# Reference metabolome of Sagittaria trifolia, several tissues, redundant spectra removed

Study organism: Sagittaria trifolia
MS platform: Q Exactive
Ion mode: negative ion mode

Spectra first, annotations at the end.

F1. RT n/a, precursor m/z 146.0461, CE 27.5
102.0561 999 C4H8NO2- (loss of CO2)
128.0354 375 C5H6NO3- (loss of H2O)
146.0460 195 precursor
103.0592 23
74.0246 20
F2. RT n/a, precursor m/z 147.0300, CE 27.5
87.0088 999 C3H3O3- (loss of C2H4O2)
85.0295 597 C4H5O2- (loss of CH2O3)
147.0301 354 precursor
129.0195 226 C5H5O4- (loss of H2O)
57.0345 189 C3H5O- (loss of C2H2O4)
59.0138 116 C2H3O2- acetate or sugar cross-ring ion
103.0400 90 C4H7O3- (loss of CO2)
89.0245 62
101.0246 49 C4H5O3- (loss of CH2O2)
71.0138 31
101.0609 24
F3. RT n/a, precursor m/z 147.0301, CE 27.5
87.0088 999 C3H3O3- (loss of C2H4O2)
85.0295 698 C4H5O2- (loss of CH2O3)
71.0503 506
147.0300 414 precursor
59.0138 295 C2H3O2- (loss of C3H4O3)
57.0345 254 C3H5O- (loss of C2H2O4)
129.0194 222 C5H5O4- (loss of H2O)
71.0139 206
99.0089 141
103.0402 99 C4H7O3- (loss of CO2)
89.0246 90
74.9619 86
88.9881 81
92.9599 60
F4. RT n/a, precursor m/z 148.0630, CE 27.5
148.0630 999 precursor
107.0365 602 C4H3N4- (loss of C2H3N)
133.0395 108 C5H3N5-•
82.0411 61 C3H4N3- (loss of C3H2N2)
106.0286 54
65.0145 41 C3HN2- (loss of C3H5N3)
132.0317 30
72.9931 17
87.0089 17
108.0399 13
131.0239 13
F5. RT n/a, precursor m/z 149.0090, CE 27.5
87.0087 999 C3H3O3- (loss of CH2O3)
72.9931 779 C2HO3- (loss of C2H4O3)
149.0092 682 precursor
59.0138 355 C2H3O2- acetate or sugar cross-ring ion
103.0037 169 C3H3O4- (loss of CH2O2)
121.0296 110
105.0189 79 C3H5O4- (loss of CO2)
94.9929 74
75.0088 60 C2H3O3- (loss of C2H2O3)
130.9987 40 C4H3O5- (loss of H2O)
104.9774 30
88.0121 29
93.0349 29
77.0400 20
F6. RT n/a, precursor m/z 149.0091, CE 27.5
87.0088 999 C3H3O3- (loss of CH2O3)
72.9931 724 C2HO3- (loss of C2H4O3)
149.0092 662 precursor
59.0138 328 C2H3O2- acetate or sugar cross-ring ion
103.0036 132 C3H3O4- (loss of CH2O2)
75.0086 98 C2H3O3- (loss of C2H2O3)
105.0194 72 C3H5O4- (loss of CO2)
130.9986 37 C4H3O5- (loss of H2O)
71.0139 31
121.0294 26
88.0122 23
89.0246 23
F7. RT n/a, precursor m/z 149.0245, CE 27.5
121.0296 999 C7H5O2- (loss of CO)
94.9931 324
149.0244 320 precursor
104.9775 151
59.0138 58
89.0244 52
108.0217 49
87.0089 32
122.0324 30
95.0138 29
71.0136 28
134.0372 26
108.0460 25
123.0453 23
F8. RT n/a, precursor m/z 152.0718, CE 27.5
152.0717 999 precursor
122.0374 601 C7H6O2-•
123.0460 53 C7H7O2- (loss of CH3N)
110.9261 45
137.0246 21
108.9469 16
108.0455 15
109.0297 14
F9. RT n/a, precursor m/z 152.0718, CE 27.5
152.0717 999 precursor
122.0375 576 C7H6O2-•
123.0461 44 C7H7O2- (loss of CH3N)
137.0251 22
124.0166 13
F10. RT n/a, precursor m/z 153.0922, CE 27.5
138.0687 999 C8H10O2-•
122.0374 810
151.0764 488
137.0610 359 C8H9O2- (loss of CH4)
153.0921 267 precursor
109.0296 181 C6H5O2- (loss of C3H8)
109.0660 163 C7H9O- (loss of C2H4O)
136.0530 134
97.0292 115 C5H5O2- (loss of C4H8)
139.0771 114 C8H11O2- (loss of CH2)
125.0608 94 C7H9O2- (loss of C2H4)
123.0816 80 C8H11O- (loss of CH2O)
110.0011 56
82.0298 55
F11. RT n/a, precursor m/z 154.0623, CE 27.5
154.0623 999 precursor
93.0458 680 C5H5N2- (loss of CH3NO2)
137.0357 440 C6H5N2O2- (loss of NH3)
110.0724 167 C5H8N3- (loss of CO2)
81.0458 114 C4H5N2- (*Cc1c[nH]cn1)
72.0091 108 C2H2NO2- (loss of C4H6N2)
80.0380 98 C4H4N2-•
108.0568 77 C5H6N3- (loss of CH2O2)
136.0516 76 C6H6N3O- (loss of H2O)
67.0302 55 C3H3N2- (loss of C3H5NO2)
109.0407 43 C5H5N2O- (loss of CH3NO)
118.0412 27 C6H4N3- (loss of 2 H2O)
96.9600 26
82.0299 25
F12. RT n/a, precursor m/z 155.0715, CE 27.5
113.0609 999 C6H9O2- (loss of C2H2O)
155.0715 775 precursor
109.0659 533 C7H9O- (loss of CH2O2)
95.0503 387 C6H7O- (loss of C2H4O2)
127.0765 276 C7H11O2- (loss of CO)
98.0374 242
96.9602 199
126.0323 187 C6H6O3-•
84.0217 154
111.0452 119 C6H7O2- (loss of C2H4O)
59.0139 94 C2H3O2- (loss of C6H8O)
83.0503 93 C5H7O- (loss of C3H4O2)
85.0659 76 C5H9O- (loss of C3H2O2)
137.0608 68 C8H9O2- (loss of H2O)
F13. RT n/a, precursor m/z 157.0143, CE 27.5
59.0138 999 C2H3O2- (loss of C4H2O3)
69.0346 885 C4H5O- (loss of C2O4)
113.0245 157 C5H5O3- (loss of CO2)
157.0143 156 precursor
71.0138 142 C3H3O2- (loss of C3H2O3)
96.9697 97
78.9590 73
85.0295 45 C4H5O2- (loss of C2O3)
115.0035 24
68.9983 21
F14. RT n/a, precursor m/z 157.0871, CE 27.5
57.0345 999 C3H5O-
59.0138 996 C2H3O2- (loss of C6H10O)
113.0973 628 C7H13O- (loss of CO2)
157.0870 553 precursor
114.9342 115
111.0816 70 C7H11O- (loss of CH2O2)
85.0660 65 C5H9O- (loss of C3H4O2)
84.9932 46 C3HO3- (loss of C5H12)
115.0036 44
99.0815 43 C6H11O- (loss of C2H2O2)
97.0658 41 C6H9O- (loss of C2H4O2)
96.9601 39
75.0086 33
112.9548 31
F15. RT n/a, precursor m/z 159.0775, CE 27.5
88.0404 999 C3H6NO2- (loss of C3H5NO)
159.0775 929 precursor
115.0877 511 C5H11N2O- (loss of CO2)
87.0563 138 C3H7N2O- (loss of C3H4O2)
98.0611 111 C5H8NO- (loss of CH3NO2)
59.0139 96
72.0454 68 C3H6NO- (loss of C3H5NO2)
85.0296 43
69.0686 37
58.0297 36
70.0298 35 C3H4NO- (loss of C3H7NO2)
130.0509 33
84.0454 28
97.0295 27
F16. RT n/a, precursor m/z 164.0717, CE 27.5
147.0452 999 C9H7O2- (loss of NH3)
164.0717 541 precursor
72.0091 386 C2H2NO2- (loss of C7H8)
120.0536 93
121.0295 62 C7H5O2- (loss of C2H5N)
91.0552 40 C7H7- (*Cc1ccccc1)
148.0483 30
103.0553 22 C8H7- (loss of CH3NO2)
F17. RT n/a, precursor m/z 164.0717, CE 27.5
147.0453 999 C9H7O2- (loss of NH3)
164.0717 529 precursor
72.0091 385 C2H2NO2- (loss of C7H8)
103.0553 67 C8H7- (loss of CH3NO2)
91.0553 52 C7H7- (*Cc1ccccc1)
148.0487 27
F18. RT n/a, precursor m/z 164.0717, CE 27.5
164.0716 999 precursor
136.0768 152 C8H10NO- (loss of CO)
121.0534 143 C7H7NO-•
149.0482 93 C8H7NO2-•
121.0295 28 C7H5O2- (loss of C2H5N)
80.0506 20 C5H6N- (loss of C4H4O2)
108.0820 17 C7H10N- (loss of C2O2)
137.0481 15
136.0407 12 C7H6NO2- (loss of C2H4)
120.0453 8 C7H6NO- (loss of C2H4O)
116.9286 7
137.0796 6
153.0437 5
F19. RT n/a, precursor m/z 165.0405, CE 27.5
87.0088 999 C3H3O3- (loss of C2H6O3)
105.0194 825 C3H5O4- (loss of C2H4O2)
165.0405 580 precursor
99.0089 209 C4H3O3- (loss of CH6O3)
75.0088 154 C2H3O3- (loss of C3H6O3)
121.0296 136
59.0138 103 C2H3O2-
71.0138 87 C3H3O2- (loss of C2H6O4)
147.0301 87 C5H7O5- (loss of H2O)
101.0246 56 C4H5O3- (loss of CH2O2 + H2O)
89.0244 48 C3H5O3- (loss of C2H4O3)
73.0295 47 C3H5O2- (loss of C2H4O4)
72.9930 35
117.0192 31
F20. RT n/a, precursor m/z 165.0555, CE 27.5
121.0296 999 C7H5O2- (loss of C2H4O)
165.0556 384 precursor
59.0138 283 C2H3O2-
121.0658 141 C8H9O- (loss of CO2)
93.0346 140 C6H5O- (loss of C3H4O2)
119.0502 46 C8H7O- (loss of CH2O2)
77.0397 42 C6H5- (loss of C3H4O3)
149.0093 27
137.0246 24
147.0453 22
121.0563 21

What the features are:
F1 (146.0461): C5H9NO4, seen as [M-H]-; assigned to glutamic acid, NC(CCC(=O)O)C(=O)O. Likely class: Carboxylic acids and derivatives. (p = 0.96).
Structure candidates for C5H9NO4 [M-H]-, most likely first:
  glutamic acid, NC(CCC(=O)O)C(=O)O 96%
  none of these 4%
F2 (147.0300): C5H8O5, seen as [M-H]-. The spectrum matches Citramalic acid, CC(O)(CC(=O)O)C(=O)O (MSI level 2).
F3 (147.0301): Formula C5H8O5, ion [M-H]-. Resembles Citramalic acid (C(=O)(O)C(C)(O)CC(=O)O) but not peak for peak; possibly an isomer. Compound class: Lipids and lipid-like molecules / Fatty Acyls.
F4 (148.0630): Likely formula C6H7N5 ([M-H]-, ion C6H6N5-). (p = 1.00).
Structure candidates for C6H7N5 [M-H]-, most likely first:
  3-methyladenine, Cn1cnc(N)c2ncnc1-2 30%
  2-methyl-9H-purin-6-amine, Cc1nc(N)c2nc[nH]c2n1 20%
  CNc1ncnc2nc[nH]c12 4%
  none of these 46%
F5 (149.0090): [M-H]- of Tartaric acid (C4H6O6); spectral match. O=C(O)C(O)C(O)C(=O)O. Belongs to Organic oxygen compounds / Organooxygen compounds.
F6 (149.0091): Putatively Tartaric acid (C4H6O6, [M-H]-): O=C(O)C(O)C(O)C(=O)O
F7 (149.0245): The ion is C8H5O3-.
F8 (152.0718): The ion is C8H10NO2-. Likely class: Phenols.
F9 (152.0718): The ion is C8H10NO2-.
F10 (153.0922): The ion is C9H13O2-. Likely class: Organooxygen compounds. (p = 1.00)
F11 (154.0623): Neutral formula C6H9N3O2 ([M-H]-); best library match histidine, SMILES NC(Cc1c[nH]cn1)C(=O)O. Compound class: Organic acids and derivatives > Carboxylic acids and derivatives.
F12 (155.0715): The ion is C8H11O3-. (p = 1.00)
F13 (157.0143): Likely formula C6H6O5 ([M-H]-, ion C6H5O5-). (p = 0.96).
Structure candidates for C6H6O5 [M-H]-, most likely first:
  2-[(2S)-3-hydroxy-5-oxo-2H-furan-2-yl]acetic acid, O=C(O)CC1OC(=O)C=C1O 7%
  2-(2-hydroxy-5-oxofuran-2-yl)acetic acid, O=C(O)CC1(O)C=CC(=O)O1 6%
  2-(4-hydroxy-5-oxo-2H-furan-2-yl)acetic acid, O=C(O)CC1C=C(O)C(=O)O1 4%
  none of these 83%
F14 (157.0871): The ion is C8H13O3-.
F15 (159.0775): Neutral formula C6H12N2O3 ([M-H]-); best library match alanyl-L-alanine, SMILES CC(N)C(=O)NC(C)C(=O)O. Class: Organic acids and derivatives > Carboxylic acids and derivatives.
F16 (164.0717): C9H11NO2, seen as [M-H]-. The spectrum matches Phenylalanine, NC(Cc1ccccc1)C(=O)O (MSI level 2).
F17 (164.0717): C9H11NO2, seen as [M-H]-; assigned to Phenylalanine, NC(Cc1ccccc1)C(=O)O. Likely class: Carboxylic acids and derivatives. (p = 0.97).
Structure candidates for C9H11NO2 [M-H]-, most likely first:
  Phenylalanine, NC(Cc1ccccc1)C(=O)O 97%
  none of these 3%
F18 (164.0717): Likely formula C9H11NO2 ([M-H]-, ion C9H10NO2-). (p = 0.96)
F19 (165.0405): The ion is C5H9O6-. Likely class: Organooxygen compounds. (p = 1.00)
F20 (165.0555): The ion is C9H9O3-. (p = 1.00)
